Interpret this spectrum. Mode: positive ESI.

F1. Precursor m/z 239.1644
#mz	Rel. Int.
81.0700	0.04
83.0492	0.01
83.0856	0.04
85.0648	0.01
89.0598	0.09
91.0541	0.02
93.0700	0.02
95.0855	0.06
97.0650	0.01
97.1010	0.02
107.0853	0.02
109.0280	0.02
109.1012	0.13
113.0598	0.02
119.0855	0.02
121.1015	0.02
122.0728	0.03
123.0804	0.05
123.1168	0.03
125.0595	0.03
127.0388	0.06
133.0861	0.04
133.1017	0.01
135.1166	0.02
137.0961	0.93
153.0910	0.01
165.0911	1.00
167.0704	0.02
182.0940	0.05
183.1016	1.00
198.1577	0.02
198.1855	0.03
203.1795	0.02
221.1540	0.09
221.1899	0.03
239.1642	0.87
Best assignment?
C14H23O3+; most likely C14H22O3 as [M+H]+. No structure assigned. Estimated probability 0.94. Observed at 5.8 min.
Fragment ions: m/z 239.1642 C14H23O3+ (precursor); m/z 221.1540 C14H21O2+ (loss of H2O); m/z 183.1016 C10H15O3+ (loss of C4H8); m/z 165.0911 C10H13O2+ (loss of C4H10O); m/z 137.0961 C9H13O+ (loss of C5H10O2); m/z 127.0388 C6H7O3+ (loss of C8H16); m/z 123.0804 C8H11O+ (loss of C6H12O2); m/z 109.1012 C8H13+ (loss of C6H10O3); m/z 95.0855 C7H11+ (loss of C7H12O3); m/z 81.0700 C6H9+ (loss of C8H14O3)

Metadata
Acquired on: Q Exactive
Sample: run type: pooled QC
Project: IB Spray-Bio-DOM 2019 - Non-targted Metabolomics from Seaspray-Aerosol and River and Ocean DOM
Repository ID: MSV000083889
